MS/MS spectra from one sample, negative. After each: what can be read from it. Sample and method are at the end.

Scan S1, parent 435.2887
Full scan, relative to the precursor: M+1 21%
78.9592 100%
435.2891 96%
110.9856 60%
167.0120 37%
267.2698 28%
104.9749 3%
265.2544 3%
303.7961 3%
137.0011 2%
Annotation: The ion is C22H44O6P-. RT 630 s. CE 40.
Fragment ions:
  435.2891 C22H44O6P- precursor
  267.2698 C18H35O-
  167.0120 C4H8O5P-
  110.9856 CH4O4P-
  78.9592 O3P-

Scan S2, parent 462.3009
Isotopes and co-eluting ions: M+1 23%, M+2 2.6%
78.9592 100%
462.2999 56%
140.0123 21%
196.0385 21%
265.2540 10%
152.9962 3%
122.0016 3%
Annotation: Likely formula C23H46NO6P ([M-H]-, ion C23H45NO6P-). Likely class: Glycerophospholipids. RT 617 s. CE 40.
Fragment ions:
  462.2999 C23H45NO6P- precursor
  265.2540 C18H33O-
  196.0385 C5H11NO5P-
  140.0123 C2H7NO4P-
  78.9592 O3P-

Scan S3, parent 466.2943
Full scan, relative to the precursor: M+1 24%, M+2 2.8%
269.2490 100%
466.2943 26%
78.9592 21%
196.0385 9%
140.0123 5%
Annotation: Level 3: LPE 17:0 | C22H46NO7P | [M-H]-. RT 611 s. CE 40.
Fragment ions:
  466.2943 C22H45NO7P- precursor
  269.2490 C17H33O2-
  196.0385 C5H11NO5P-
  140.0123 C2H7NO4P-
  78.9592 O3P-

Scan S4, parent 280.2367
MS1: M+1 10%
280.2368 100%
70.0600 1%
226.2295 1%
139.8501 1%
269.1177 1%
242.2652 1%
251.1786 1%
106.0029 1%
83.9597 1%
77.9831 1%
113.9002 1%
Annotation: No annotation. RT 634 s. CE 40.

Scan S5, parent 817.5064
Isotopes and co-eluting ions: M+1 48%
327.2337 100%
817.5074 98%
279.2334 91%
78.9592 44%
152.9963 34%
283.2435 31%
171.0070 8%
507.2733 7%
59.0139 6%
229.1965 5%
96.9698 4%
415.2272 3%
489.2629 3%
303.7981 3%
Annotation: Fragments are those of a phosphatidylglycerol (or its isomer BMP). Mass fits PG 18:2_22:6, C46H75O10P, as [M-H]-. RT 625 s. CE 40.
Fragment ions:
  817.5074 C46H74O10P- precursor
  283.2435 C21H31-
  279.2334 C18H31O2-
  229.1965 C17H25-
  171.0070 C3H8O6P-
  152.9963 C3H6O5P-
  78.9592 O3P-
  59.0139 C2H3O2-

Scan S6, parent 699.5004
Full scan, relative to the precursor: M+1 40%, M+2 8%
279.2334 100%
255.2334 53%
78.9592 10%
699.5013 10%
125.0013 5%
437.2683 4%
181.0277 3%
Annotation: Likely formula C39H73O8P ([M-H]-, ion C39H72O8P-). Likely class: Glycerophospholipids. RT 615 s. CE 40.
Fragment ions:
  699.5013 C39H72O8P- precursor
  279.2334 C18H31O2-
  255.2334 C16H31O2-
  125.0013 C2H6O4P-
  78.9592 O3P-
Candidates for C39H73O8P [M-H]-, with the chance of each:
  CCCCCC=CCC=CCCCCCCCC(=O)OCC(COP(=O)(O)OCC)OC(=O)CCCCCCCCCCCCCCC (0.30)
  1-palmitoyl-2-linoleoyl-glycero-3-phosphoethanol, CCCCCC=CCC=CCCCCCCCC(=O)OC(COC(=O)CCCCCCCCCCCCCCC)COP(=O)(O)OCC (0.29)
  CCCCC=CCC=CCCCCCCCC(=O)OC(COC(=O)CCCCCCCCCCCCCCCC)COP(=O)(O)OCC (0.06)
  CCCCCC=CCC=CCCCCCCCC(=O)OC(COC(=O)C(C)CCCCCCCCCCCCC)COP(=O)(O)OCC (0.05)
  something else (0.30)

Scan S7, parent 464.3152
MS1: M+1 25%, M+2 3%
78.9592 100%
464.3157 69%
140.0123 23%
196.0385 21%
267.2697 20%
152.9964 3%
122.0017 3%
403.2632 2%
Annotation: The ion is C23H47NO6P-. Likely class: Glycerophospholipids. RT 639 s. CE 40.
Fragment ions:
  464.3157 C23H47NO6P- precursor
  267.2697 C18H35O-
  196.0385 C5H11NO5P-
  140.0123 C2H7NO4P-
  78.9592 O3P-

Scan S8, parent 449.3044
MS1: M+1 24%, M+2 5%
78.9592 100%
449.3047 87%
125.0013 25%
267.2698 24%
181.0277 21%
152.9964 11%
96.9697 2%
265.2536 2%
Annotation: The ion is C23H46O6P-. RT 635 s. CE 40.
Fragment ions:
  449.3047 C23H46O6P- precursor
  267.2698 C18H35O-
  181.0277 C5H10O5P-
  152.9964 C3H6O5P-
  125.0013 C2H6O4P-
  78.9592 O3P-

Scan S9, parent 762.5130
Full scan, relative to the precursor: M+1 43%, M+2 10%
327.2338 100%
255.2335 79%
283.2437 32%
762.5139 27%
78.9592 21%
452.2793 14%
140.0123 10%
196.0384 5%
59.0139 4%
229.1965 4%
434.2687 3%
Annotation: PE 16:0_22:6, C43H74NO8P, [M-H]-; phosphatidylethanolamine by its class-specific fragments. Chain lengths come from the fragments; sn-positions and double-bond positions are open. RT 631 s. CE 40.
Fragment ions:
  762.5139 C43H73NO8P- precursor
  283.2437 C21H31-
  255.2335 C16H31O2-
  229.1965 C17H25-
  196.0384 C5H11NO5P-
  140.0123 C2H7NO4P-
  78.9592 O3P-
  59.0139 C2H3O2-

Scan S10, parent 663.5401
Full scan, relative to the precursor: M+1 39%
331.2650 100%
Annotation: The ion is C44H71O4-. RT 624 s. CE 40.
Fragment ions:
  331.2650 C22H35O2-

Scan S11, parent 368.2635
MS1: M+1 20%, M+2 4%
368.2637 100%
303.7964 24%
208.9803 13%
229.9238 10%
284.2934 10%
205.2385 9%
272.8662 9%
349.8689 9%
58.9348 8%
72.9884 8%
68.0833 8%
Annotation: No annotation. RT 618 s. CE 40.

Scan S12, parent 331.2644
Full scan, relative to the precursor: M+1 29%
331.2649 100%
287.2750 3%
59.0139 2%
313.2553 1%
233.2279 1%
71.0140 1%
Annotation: The ion is C22H35O2-. Likely class: Fatty Acyls. RT 623 s. CE 40.
Fragment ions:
  331.2649 C22H35O2- precursor
  313.2553 C22H33O-
  287.2750 C21H35-
  233.2279 C17H29-
  71.0140 C3H3O2-
  59.0139 C2H3O2-

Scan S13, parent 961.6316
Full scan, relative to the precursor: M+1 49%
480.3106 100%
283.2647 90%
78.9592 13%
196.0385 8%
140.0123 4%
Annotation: The ion is C46H95N2O14P2-. RT 626 s. CE 40.
Fragment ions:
  283.2647 C18H35O2-
  196.0385 C5H11NO5P-
  140.0123 C2H7NO4P-
  78.9592 O3P-

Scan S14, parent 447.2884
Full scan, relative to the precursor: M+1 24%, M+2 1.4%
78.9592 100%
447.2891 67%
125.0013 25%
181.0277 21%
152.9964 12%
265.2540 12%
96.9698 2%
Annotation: Likely formula C23H45O6P ([M-H]-, ion C23H44O6P-). Likely class: Glycerophospholipids. RT 613 s. CE 40.
Fragment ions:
  447.2891 C23H44O6P- precursor
  265.2540 C18H33O-
  181.0277 C5H10O5P-
  152.9964 C3H6O5P-
  125.0013 C2H6O4P-
  78.9592 O3P-
Candidates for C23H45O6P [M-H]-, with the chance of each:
  CCCCCCCCC=CCCCCCCC=COCC(O)COP(=O)(O)OCC (in silico) (0.18)
  something else (0.82)

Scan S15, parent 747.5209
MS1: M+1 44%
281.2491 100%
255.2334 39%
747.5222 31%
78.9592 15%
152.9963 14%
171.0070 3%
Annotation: Head-group and chain ions give phosphatidylglycerol (or its isomer BMP): PG 16:0_18:1, C40H77O10P, [M-H]-. RT 621 s. CE 40.
Fragment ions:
  747.5222 C40H76O10P- precursor
  281.2491 C18H33O2-
  255.2334 C16H31O2-
  152.9963 C3H6O5P-
  78.9592 O3P-

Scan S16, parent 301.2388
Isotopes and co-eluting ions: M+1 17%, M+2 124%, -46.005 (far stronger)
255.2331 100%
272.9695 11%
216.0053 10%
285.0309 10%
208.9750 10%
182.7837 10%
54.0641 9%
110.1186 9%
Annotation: The ion is C17H33O4-. Likely class: Fatty Acyls. RT 617 s. CE 40.
Fragment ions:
  255.2331 C16H31O2-

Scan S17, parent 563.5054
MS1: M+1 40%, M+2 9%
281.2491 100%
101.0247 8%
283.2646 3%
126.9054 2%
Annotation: The ion is C36H67O4-. Likely class: Fatty Acyls. RT 623 s. CE 40.
Fragment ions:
  281.2491 C18H33O2-
  101.0247 C4H5O3-

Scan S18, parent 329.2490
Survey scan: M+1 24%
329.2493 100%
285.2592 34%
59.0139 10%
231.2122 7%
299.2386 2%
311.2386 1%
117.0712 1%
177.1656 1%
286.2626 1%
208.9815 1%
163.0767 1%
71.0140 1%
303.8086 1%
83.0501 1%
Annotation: The ion is C22H33O2-. Likely class: Fatty Acyls. RT 613 s. CE 40.
Fragment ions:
  329.2493 C22H33O2- precursor
  299.2386 C21H31O-
  285.2592 C21H33-
  231.2122 C17H27-
  59.0139 C2H3O2-

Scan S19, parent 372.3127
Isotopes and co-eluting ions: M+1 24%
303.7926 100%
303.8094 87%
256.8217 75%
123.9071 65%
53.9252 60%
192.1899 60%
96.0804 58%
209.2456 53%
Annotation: Unknown. RT 640 s. CE 40.

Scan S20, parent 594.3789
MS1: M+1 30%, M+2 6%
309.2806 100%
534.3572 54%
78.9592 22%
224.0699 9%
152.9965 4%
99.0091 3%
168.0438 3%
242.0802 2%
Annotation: Fragments are those of a lysophosphatidylcholine. Mass fits LPC 20:1, C28H56NO7P, as [M+HCOO]-. RT 633 s. CE 40.
Fragment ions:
  534.3572 C27H53NO7P-
  309.2806 C20H37O2-
  224.0699 C7H15NO5P-
  78.9592 O3P-

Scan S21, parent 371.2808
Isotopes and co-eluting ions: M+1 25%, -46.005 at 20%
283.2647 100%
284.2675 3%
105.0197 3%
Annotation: The ion is C21H39O5-. RT 615 s. CE 40.
Fragment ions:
  283.2647 C18H35O2-

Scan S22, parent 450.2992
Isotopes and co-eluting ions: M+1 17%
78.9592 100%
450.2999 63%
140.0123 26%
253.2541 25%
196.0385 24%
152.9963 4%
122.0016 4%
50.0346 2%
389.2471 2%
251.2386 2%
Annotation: The ion is C22H45NO6P-. Likely class: Glycerophospholipids. RT 623 s. CE 40.
Fragment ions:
  450.2999 C22H45NO6P- precursor
  253.2541 C17H33O-
  196.0385 C5H11NO5P-
  140.0123 C2H7NO4P-
  78.9592 O3P-

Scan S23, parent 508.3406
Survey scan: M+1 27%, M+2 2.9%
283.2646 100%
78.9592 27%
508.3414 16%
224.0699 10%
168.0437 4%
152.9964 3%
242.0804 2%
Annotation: Likely formula C25H52NO7P ([M-H]-, ion C25H51NO7P-). Likely class: Glycerophospholipids. RT 628 s. CE 40.
Fragment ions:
  508.3414 C25H51NO7P- precursor
  283.2646 C18H35O2-
  224.0699 C7H15NO5P-
  168.0437 C4H11NO4P-
  78.9592 O3P-
Candidates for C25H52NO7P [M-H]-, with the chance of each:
  CCCCCCCCCCCCCCCCCC(=O)OCC(O)COP(=O)(O)OCCN(C)C (0.47)
  something else (0.53)

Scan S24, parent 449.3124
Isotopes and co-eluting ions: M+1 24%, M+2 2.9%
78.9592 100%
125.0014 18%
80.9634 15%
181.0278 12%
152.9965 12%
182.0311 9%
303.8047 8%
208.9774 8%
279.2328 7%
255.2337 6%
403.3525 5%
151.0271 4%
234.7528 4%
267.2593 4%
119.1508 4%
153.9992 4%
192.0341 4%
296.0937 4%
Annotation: Unassigned. RT 612 s. CE 40.

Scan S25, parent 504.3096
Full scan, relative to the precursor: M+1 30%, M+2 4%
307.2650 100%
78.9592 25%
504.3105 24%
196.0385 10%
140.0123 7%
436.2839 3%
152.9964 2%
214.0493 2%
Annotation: Level 3: LPE 20:2 | C25H48NO7P | [M-H]-. RT 612 s. CE 40.
Fragment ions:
  504.3105 C25H47NO7P- precursor
  307.2650 C20H35O2-
  196.0385 C5H11NO5P-
  140.0123 C2H7NO4P-
  78.9592 O3P-

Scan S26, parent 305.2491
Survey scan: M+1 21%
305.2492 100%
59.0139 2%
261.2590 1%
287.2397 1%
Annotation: Likely formula C20H34O2 ([M-H]-, ion C20H33O2-). Likely class: Fatty Acyls. RT 613 s. CE 40.
Fragment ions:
  305.2492 C20H33O2- precursor
  287.2397 C20H31O-
  261.2590 C19H33-
  59.0139 C2H3O2-

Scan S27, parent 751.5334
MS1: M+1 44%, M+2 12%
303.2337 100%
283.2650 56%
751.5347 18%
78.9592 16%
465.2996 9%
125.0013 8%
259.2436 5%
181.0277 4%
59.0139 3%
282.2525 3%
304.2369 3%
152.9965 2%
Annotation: Likely formula C43H77O8P ([M-H]-, ion C43H76O8P-). Likely class: Glycerophospholipids. RT 624 s. CE 40.
Fragment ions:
  751.5347 C43H76O8P- precursor
  465.2996 C23H46O7P-
  303.2337 C20H31O2-
  283.2650 C18H35O2-
  259.2436 C19H31-
  125.0013 C2H6O4P-
  78.9592 O3P-
Candidates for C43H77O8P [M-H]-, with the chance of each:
  CCCCCC=CCC=CCC=CCC=CCCCC(=O)OC(COC(=O)CCCCCCCCCCCCCCCCC)COP(=O)(O)OCC (0.46)
  CCCCCC=CCC=CCC=CCCCCCCCCC(=O)OC(COC(=O)CCCCCCCC=CCCCCCC)COP(=O)(O)OCC (0.14)
  CCC=CCC=CCC=CCC=CCCCCC(=O)OC(COC(=O)CCCCCCCCCCCCCCCCCCC)COP(=O)(O)OCC (0.06)
  CCC=CCC=CCC=CCC=CCCCCCCC(=O)OC(COC(=O)CCCCCCCCCCCCCCCCCC)COP(=O)(O)OC (0.04)
  something else (0.30)

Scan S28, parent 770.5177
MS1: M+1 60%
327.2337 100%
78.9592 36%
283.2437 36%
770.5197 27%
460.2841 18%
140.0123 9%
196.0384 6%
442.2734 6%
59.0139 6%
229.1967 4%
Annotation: Likely formula C45H74NO7P ([M-H]-, ion C45H73NO7P-). Likely class: Glycerophospholipids. RT 615 s. CE 40.
Fragment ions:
  770.5197 C45H73NO7P- precursor
  442.2734 C23H41NO5P-
  283.2437 C21H31-
  196.0384 C5H11NO5P-
  140.0123 C2H7NO4P-
  78.9592 O3P-
  59.0139 C2H3O2-

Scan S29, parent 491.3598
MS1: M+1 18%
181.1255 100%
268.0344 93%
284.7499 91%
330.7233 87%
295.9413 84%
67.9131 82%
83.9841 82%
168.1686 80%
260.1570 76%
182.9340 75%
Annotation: Not annotated. RT 635 s. CE 40.

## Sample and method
Sample origin: Homo sapiens
Acquired on: Thermo Q Exactive HF-X Orbitrap
This injection: treatment: beta-glucan plus physiologic carbon sources; material: monocytes (cultured cells); method: reversed phase C18, negative mode; sample source: Cultured cells
Dataset: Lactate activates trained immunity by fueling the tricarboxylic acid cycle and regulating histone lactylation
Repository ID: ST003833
